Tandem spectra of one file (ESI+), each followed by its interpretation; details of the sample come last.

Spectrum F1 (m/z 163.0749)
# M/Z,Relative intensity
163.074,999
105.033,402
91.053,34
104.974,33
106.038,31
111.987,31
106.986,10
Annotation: Ion formula C10H11O2+; adduct and structure open. Possibly formed in the source. Confidence 1.00. Retention time: 4.0 min.
Peaks:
  163.074 precursor
  105.033 C7H5O+ (C3H6O lost)
  91.053 C7H7+ (C3H4O2 lost)

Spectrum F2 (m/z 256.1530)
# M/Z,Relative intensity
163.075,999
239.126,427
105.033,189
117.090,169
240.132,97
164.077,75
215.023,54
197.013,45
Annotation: Ion C13H22NO4+, likely [M+NH4]+ of C13H18O4; structure open. Likely class: Benzene and substituted derivatives. Confidence 0.97. Retention time: 4.1 min.
Candidates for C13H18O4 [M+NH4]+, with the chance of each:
  1-(2-hydroxypropoxy)propan-2-yl benzoate, CC(O)COCC(C)OC(=O)c1ccccc1 (0.28)
  1-(1-hydroxypropan-2-yloxy)propan-2-yl benzoate, CC(CO)OCC(C)OC(=O)c1ccccc1 (0.09)
  2-(2-hydroxypropoxy)propyl benzoate, CC(O)COC(C)COC(=O)c1ccccc1 (0.07)
  2-(1-hydroxypropan-2-yloxy)propyl benzoate, CC(CO)OC(C)COC(=O)c1ccccc1 (0.03)
  other (0.53)
Peaks:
  239.126 C13H19O4+ (NH3 lost)
  163.075 C10H11O2+ (C3H11NO2 lost)
  117.090 C6H13O2+ (C7H9NO2 lost)
  105.033 C7H5O+ (C6H17NO3 lost)

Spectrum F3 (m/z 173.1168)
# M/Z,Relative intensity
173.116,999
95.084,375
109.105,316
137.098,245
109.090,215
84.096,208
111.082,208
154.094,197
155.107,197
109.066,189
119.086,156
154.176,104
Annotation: Ion C9H17O3+, likely [M+H]+ of C9H16O3; structure open. Confidence 0.98. Retention time: 4.2 min.
Candidates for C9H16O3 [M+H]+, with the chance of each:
  Hexacyclonate, O=C(O)CC1(CO)CCCCC1 (0.27)
  1-ethyl-5-methyl-6,8-dioxabicyclo[3.2.1]octan-3-ol, CCC12COC(C)(CC(O)C1)O2 (0.04)
  other (0.69)
Peaks:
  173.116 precursor
  155.107 C9H15O2+ (H2O lost)
  137.098 C9H13O+ (2 H2O lost)
  119.086 C9H11+ (3 H2O lost)
  111.082 C7H11O+ (C2H6O2 lost)
  109.066 C7H9O+ (C2H8O2 lost)
  95.084 C7H11+ (C2H6O3 lost)

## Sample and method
Sample origin: Homo sapiens
MS platform: maXis
Sample: extract: 80% methanol; treatment: decomposition of donor body outdoors; method: reverse phase C18, positive ESI, maXis II; clinical group: deceased; material: skin swab
Dataset: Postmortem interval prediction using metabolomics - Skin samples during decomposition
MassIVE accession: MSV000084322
